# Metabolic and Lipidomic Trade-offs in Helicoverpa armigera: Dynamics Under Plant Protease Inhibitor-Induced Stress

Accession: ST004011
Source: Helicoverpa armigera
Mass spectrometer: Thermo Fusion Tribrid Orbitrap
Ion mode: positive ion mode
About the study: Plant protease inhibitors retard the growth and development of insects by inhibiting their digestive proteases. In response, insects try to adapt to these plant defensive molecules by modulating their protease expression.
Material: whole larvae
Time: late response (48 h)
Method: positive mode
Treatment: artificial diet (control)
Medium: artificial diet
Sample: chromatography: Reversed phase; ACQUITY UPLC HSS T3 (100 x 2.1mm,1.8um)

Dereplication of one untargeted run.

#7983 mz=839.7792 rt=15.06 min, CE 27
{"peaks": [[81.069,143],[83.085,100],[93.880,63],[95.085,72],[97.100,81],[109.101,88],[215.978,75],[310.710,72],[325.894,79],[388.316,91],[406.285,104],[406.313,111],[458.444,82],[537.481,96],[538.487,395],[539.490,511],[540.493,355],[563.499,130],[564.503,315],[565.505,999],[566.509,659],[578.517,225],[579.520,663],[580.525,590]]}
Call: The ion is C51H103N2O6+. Another ion of the same compound would help confirm this.
Peak formulas, by exact mass: 580.525: C36H70NO4+; 566.509: C35H68NO4+; 563.499: C31H67N2O6+; 540.493: C33H66NO4+; 537.481: C34H65O4+; 406.313: C21H44NO6+; 109.101: C8H13+; 97.100: C7H13+; 95.085: C7H11+; 83.085: C6H11+; 81.069: C6H9+

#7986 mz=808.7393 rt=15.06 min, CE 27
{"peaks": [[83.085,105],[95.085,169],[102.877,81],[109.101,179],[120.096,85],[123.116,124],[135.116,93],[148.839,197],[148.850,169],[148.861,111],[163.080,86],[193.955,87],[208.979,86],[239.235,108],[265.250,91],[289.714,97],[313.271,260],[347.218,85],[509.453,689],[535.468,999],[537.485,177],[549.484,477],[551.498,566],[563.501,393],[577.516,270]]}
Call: triacylglycerol; TG 47:1; C50H94O6; [M+NH4]+.
Peak formulas, by exact mass: 577.516: C37H69O4+; 563.501: C36H67O4+; 551.498: C35H67O4+; 549.484: C35H65O4+; 537.485: C34H65O4+; 535.468: C34H63O4+; 509.453: C32H61O4+; 347.218: C21H31O4+; 313.271: C19H37O3+; 265.250: C18H33O+; 239.235: C16H31O+; 135.116: C10H15+; 123.116: C9H15+; 109.101: C8H13+; 95.085: C7H11+; 83.085: C6H11+

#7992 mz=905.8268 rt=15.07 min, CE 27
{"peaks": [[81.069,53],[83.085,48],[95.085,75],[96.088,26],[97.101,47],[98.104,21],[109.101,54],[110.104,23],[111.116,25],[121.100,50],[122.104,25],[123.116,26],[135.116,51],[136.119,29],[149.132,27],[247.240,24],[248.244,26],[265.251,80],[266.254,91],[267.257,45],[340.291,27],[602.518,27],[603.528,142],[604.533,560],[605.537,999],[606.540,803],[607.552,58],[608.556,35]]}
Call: The ion is C56H109N2O6+. Another ion of the same compound would help confirm this.
Peak formulas, by exact mass: 606.540: C38H72NO4+; 265.251: C18H33O+; 135.116: C10H15+; 121.100: C9H13+; 109.101: C8H13+; 97.101: C7H13+; 95.085: C7H11+; 83.085: C6H11+; 81.069: C6H9+

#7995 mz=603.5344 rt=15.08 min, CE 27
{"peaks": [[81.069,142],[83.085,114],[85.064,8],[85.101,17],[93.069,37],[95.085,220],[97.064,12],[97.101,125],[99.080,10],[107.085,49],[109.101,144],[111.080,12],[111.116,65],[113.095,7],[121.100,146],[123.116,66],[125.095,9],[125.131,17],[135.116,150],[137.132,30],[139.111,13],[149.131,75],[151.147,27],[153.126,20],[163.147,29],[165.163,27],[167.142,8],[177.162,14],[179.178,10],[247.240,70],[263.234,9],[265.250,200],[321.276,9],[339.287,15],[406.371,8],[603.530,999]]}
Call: The ion is C39H71O4+. Class: Glycerolipids.
Peak formulas, by exact mass: 603.530: precursor; 339.287: C21H39O3+; 265.250: C18H33O+; 263.234: C18H31O+; 247.240: C18H31+; 179.178: C13H23+; 177.162: C13H21+; 165.163: C12H21+; 163.147: C12H19+; 153.126: C10H17O+; 151.147: C11H19+; 149.131: C11H17+; 139.111: C9H15O+; 137.132: C10H17+; 135.116: C10H15+; 125.131: C9H17+; 123.116: C9H15+; 121.100: C9H13+; 111.116: C8H15+; 111.080: C7H11O+; 109.101: C8H13+; 107.085: C8H11+; 99.080: C6H11O+; 97.101: C7H13+; 97.064: C6H9O+; 95.085: C7H11+; 93.069: C7H9+; 85.101: C6H13+; 83.085: C6H11+; 81.069: C6H9+

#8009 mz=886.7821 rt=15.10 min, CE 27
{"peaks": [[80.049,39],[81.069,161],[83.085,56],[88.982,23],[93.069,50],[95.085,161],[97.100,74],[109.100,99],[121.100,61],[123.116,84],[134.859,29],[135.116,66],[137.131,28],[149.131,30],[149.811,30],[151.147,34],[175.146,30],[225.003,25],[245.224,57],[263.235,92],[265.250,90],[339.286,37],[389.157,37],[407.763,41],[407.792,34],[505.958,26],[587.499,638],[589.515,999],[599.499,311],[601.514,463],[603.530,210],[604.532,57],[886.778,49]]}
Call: [M+NH4]+ of TG 53:4, C56H100O6 (rule-based lipid annotation).
Peak formulas, by exact mass: 886.778: precursor; 603.530: C39H71O4+; 601.514: C39H69O4+; 599.499: C39H67O4+; 589.515: C38H69O4+; 587.499: C38H67O4+; 265.250: C18H33O+; 263.235: C18H31O+; 245.224: C18H29+; 135.116: C10H15+; 123.116: C9H15+; 121.100: C9H13+; 109.100: C8H13+; 97.100: C7H13+; 95.085: C7H11+; 93.069: C7H9+; 83.085: C6H11+; 81.069: C6H9+

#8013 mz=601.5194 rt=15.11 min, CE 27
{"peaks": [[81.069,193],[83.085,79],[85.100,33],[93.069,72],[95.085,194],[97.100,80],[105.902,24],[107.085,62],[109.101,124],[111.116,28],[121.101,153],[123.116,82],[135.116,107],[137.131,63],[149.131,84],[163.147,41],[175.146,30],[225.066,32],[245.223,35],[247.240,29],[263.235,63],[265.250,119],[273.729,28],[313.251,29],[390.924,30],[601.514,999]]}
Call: C39H69O4+; most likely C39H70O5 as [M+H-H2O]+. No structure assigned.
Peak formulas, by exact mass: 601.514: precursor; 313.251: C22H33O+; 265.250: C18H33O+; 263.235: C18H31O+; 247.240: C18H31+; 245.223: C18H29+; 175.146: C13H19+; 163.147: C12H19+; 149.131: C11H17+; 137.131: C10H17+; 135.116: C10H15+; 123.116: C9H15+; 121.101: C9H13+; 111.116: C8H15+; 109.101: C8H13+; 107.085: C8H11+; 97.100: C7H13+; 95.085: C7H11+; 93.069: C7H9+; 85.100: C6H13+; 83.085: C6H11+; 81.069: C6H9+

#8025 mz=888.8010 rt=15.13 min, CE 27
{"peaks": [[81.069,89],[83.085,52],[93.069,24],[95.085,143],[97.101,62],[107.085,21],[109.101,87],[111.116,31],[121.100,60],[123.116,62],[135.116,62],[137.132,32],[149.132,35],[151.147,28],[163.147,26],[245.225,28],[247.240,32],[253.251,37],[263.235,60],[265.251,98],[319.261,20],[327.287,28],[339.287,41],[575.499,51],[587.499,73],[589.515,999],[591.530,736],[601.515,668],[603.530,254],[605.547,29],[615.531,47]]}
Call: Level 3: TG 53:3 | C56H102O6 | [M+NH4]+.
Peak formulas, by exact mass: 615.531: C40H71O4+; 603.530: C39H71O4+; 601.515: C39H69O4+; 591.530: C38H71O4+; 589.515: C38H69O4+; 587.499: C38H67O4+; 575.499: C37H67O4+; 339.287: C21H39O3+; 265.251: C18H33O+; 263.235: C18H31O+; 135.116: C10H15+; 123.116: C9H15+; 121.100: C9H13+; 109.101: C8H13+; 97.101: C7H13+; 95.085: C7H11+; 83.085: C6H11+; 81.069: C6H9+

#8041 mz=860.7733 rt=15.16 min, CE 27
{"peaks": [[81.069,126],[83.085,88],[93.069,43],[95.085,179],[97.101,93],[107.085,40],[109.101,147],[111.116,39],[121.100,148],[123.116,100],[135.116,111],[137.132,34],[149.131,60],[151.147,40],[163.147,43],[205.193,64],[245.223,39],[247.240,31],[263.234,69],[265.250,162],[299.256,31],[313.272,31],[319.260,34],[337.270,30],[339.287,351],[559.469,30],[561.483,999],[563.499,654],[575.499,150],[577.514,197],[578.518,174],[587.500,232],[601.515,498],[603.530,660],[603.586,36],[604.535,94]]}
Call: [M+NH4]+ of TG 51:3, C54H98O6 (rule-based lipid annotation). Sum composition; the individual chains are not resolved.
Peak formulas, by exact mass: 603.530: C39H71O4+; 601.515: C39H69O4+; 587.500: C38H67O4+; 577.514: C37H69O4+; 575.499: C37H67O4+; 563.499: C36H67O4+; 561.483: C36H65O4+; 339.287: C21H39O3+; 265.250: C18H33O+; 263.234: C18H31O+; 205.193: C15H25+; 163.147: C12H19+; 151.147: C11H19+; 149.131: C11H17+; 135.116: C10H15+; 123.116: C9H15+; 121.100: C9H13+; 109.101: C8H13+; 107.085: C8H11+; 97.101: C7H13+; 95.085: C7H11+; 93.069: C7H9+; 83.085: C6H11+; 81.069: C6H9+

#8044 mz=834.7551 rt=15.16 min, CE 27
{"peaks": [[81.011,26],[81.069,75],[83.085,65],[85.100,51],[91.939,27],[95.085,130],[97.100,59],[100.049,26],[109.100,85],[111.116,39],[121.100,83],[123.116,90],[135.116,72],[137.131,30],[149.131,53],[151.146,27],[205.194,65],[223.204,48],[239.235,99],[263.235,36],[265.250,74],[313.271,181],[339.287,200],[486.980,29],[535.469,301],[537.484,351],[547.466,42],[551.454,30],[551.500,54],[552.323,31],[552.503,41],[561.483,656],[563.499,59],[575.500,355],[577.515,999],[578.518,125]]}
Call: triacylglycerol; TG 49:2; C52H96O6; [M+NH4]+. Sum composition; the individual chains are not resolved.
Peak formulas, by exact mass: 577.515: C37H69O4+; 575.500: C37H67O4+; 563.499: C36H67O4+; 561.483: C36H65O4+; 551.500: C35H67O4+; 547.466: C35H63O4+; 537.484: C34H65O4+; 535.469: C34H63O4+; 339.287: C21H39O3+; 313.271: C19H37O3+; 265.250: C18H33O+; 239.235: C16H31O+; 223.204: C15H27O+; 205.194: C15H25+; 149.131: C11H17+; 135.116: C10H15+; 123.116: C9H15+; 121.100: C9H13+; 109.100: C8H13+; 97.100: C7H13+; 95.085: C7H11+; 85.100: C6H13+; 83.085: C6H11+; 81.069: C6H9+

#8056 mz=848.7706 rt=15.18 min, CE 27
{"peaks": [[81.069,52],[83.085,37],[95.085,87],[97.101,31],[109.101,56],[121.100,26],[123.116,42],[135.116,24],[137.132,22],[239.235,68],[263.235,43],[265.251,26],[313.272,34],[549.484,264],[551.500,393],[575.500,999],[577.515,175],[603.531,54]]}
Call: Level 3: TG 50:2 | C53H98O6 | [M+NH4]+.
Peak formulas, by exact mass: 603.531: C39H71O4+; 577.515: C37H69O4+; 575.500: C37H67O4+; 551.500: C35H67O4+; 549.484: C35H65O4+; 263.235: C18H31O+; 239.235: C16H31O+; 123.116: C9H15+; 109.101: C8H13+; 95.085: C7H11+; 81.069: C6H9+

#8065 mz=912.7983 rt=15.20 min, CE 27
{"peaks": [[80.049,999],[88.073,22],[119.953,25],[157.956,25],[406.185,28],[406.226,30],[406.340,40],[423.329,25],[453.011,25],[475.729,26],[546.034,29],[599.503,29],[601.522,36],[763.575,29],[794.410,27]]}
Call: The ion is C56H107NNaO6+. Another ion of the same compound would help confirm this.
Peak formulas, by exact mass: 80.049: C5H6N+

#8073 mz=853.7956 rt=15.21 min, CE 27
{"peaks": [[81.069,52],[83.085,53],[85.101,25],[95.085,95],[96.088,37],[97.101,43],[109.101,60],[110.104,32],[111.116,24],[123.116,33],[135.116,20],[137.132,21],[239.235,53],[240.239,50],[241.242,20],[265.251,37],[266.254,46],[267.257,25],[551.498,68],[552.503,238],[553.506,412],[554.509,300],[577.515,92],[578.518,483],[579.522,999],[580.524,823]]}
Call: The ion is C52H105N2O6+. Another ion of the same compound would help confirm this.
Peak formulas, by exact mass: 580.524: C36H70NO4+; 577.515: C32H69N2O6+; 554.509: C34H68NO4+; 551.498: C35H67O4+; 239.235: C16H31O+; 109.101: C8H13+; 97.101: C7H13+; 95.085: C7H11+; 83.085: C6H11+; 81.069: C6H9+

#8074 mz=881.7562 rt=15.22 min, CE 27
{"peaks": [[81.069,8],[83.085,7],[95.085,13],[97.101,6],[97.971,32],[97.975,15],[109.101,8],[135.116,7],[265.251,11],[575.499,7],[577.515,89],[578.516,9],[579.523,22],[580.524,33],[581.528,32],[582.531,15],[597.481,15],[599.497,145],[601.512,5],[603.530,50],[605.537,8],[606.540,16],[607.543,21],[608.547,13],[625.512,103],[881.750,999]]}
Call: C55H102NaO6+; most likely C55H102O6 as [M+Na]+. No structure assigned. Class: Glycerolipids.
Peak formulas, by exact mass: 881.750: precursor; 625.512: C39H70NaO4+; 607.543: C40H72NaO2+; 597.481: C37H66NaO4+; 135.116: C10H15+; 109.101: C8H13+; 97.101: C7H13+; 95.085: C7H11+; 83.085: C6H11+; 81.069: C6H9+

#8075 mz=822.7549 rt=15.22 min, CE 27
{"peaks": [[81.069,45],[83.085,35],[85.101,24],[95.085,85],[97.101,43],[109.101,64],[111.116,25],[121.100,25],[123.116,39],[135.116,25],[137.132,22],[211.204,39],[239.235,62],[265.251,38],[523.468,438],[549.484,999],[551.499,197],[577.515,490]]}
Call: [M+NH4]+ of TG 48:1, C51H96O6 (rule-based lipid annotation). Only the total of carbons and double bonds is known.
Peak formulas, by exact mass: 577.515: C37H69O4+; 551.499: C35H67O4+; 549.484: C35H65O4+; 523.468: C33H63O4+; 239.235: C16H31O+; 109.101: C8H13+; 97.101: C7H13+; 95.085: C7H11+; 81.069: C6H9+

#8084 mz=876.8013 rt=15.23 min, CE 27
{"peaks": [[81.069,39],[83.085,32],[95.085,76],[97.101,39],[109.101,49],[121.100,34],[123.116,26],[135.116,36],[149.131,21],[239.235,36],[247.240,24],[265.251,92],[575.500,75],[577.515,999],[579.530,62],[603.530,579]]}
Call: triacylglycerol; TG 52:2; C55H102O6; [M+NH4]+. Sum composition; the individual chains are not resolved.
Peak formulas, by exact mass: 603.530: C39H71O4+; 579.530: C37H71O4+; 577.515: C37H69O4+; 575.500: C37H67O4+; 265.251: C18H33O+; 109.101: C8H13+; 95.085: C7H11+

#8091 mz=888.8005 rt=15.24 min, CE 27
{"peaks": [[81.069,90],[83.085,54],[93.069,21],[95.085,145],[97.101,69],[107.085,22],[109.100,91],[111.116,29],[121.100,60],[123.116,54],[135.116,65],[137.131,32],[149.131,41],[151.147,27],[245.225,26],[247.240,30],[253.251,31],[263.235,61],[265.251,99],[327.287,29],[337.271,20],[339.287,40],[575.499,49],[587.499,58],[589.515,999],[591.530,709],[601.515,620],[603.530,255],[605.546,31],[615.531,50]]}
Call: triacylglycerol; TG 53:3; C56H102O6; [M+NH4]+. Sum composition; the individual chains are not resolved.
Peak formulas, by exact mass: 615.531: C40H71O4+; 603.530: C39H71O4+; 601.515: C39H69O4+; 591.530: C38H71O4+; 589.515: C38H69O4+; 587.499: C38H67O4+; 575.499: C37H67O4+; 265.251: C18H33O+; 263.235: C18H31O+; 149.131: C11H17+; 135.116: C10H15+; 123.116: C9H15+; 121.100: C9H13+; 109.100: C8H13+; 97.101: C7H13+; 95.085: C7H11+; 83.085: C6H11+; 81.069: C6H9+

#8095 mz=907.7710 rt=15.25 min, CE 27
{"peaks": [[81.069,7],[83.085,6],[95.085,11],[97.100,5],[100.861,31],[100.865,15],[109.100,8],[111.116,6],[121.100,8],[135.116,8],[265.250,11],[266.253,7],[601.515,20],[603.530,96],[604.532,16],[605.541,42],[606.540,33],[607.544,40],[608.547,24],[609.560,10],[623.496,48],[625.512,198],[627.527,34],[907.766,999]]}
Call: C57H104NaO6+; most likely C57H104O6 as [M+Na]+. No structure assigned.
Peak formulas, by exact mass: 907.766: precursor; 623.496: C39H68NaO4+; 607.544: C42H71O2+; 121.100: C9H13+; 109.100: C8H13+; 95.085: C7H11+

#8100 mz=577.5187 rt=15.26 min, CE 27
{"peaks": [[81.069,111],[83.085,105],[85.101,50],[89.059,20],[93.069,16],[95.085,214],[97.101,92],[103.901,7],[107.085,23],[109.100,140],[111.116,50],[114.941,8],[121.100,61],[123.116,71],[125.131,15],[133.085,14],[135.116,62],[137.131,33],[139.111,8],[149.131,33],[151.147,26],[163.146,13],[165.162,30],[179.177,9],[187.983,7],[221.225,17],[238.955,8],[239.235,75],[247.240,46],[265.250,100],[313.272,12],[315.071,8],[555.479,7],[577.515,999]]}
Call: The ion is C37H69O4+.
Peak formulas, by exact mass: 577.515: precursor; 313.272: C19H37O3+; 265.250: C18H33O+; 247.240: C18H31+; 239.235: C16H31O+; 221.225: C16H29+; 179.177: C13H23+; 165.162: C12H21+; 163.146: C12H19+; 151.147: C11H19+; 149.131: C11H17+; 137.131: C10H17+; 135.116: C10H15+; 125.131: C9H17+; 123.116: C9H15+; 121.100: C9H13+; 111.116: C8H15+; 109.100: C8H13+; 107.085: C8H11+; 97.101: C7H13+; 95.085: C7H11+; 93.069: C7H9+; 85.101: C6H13+; 83.085: C6H11+; 81.069: C6H9+
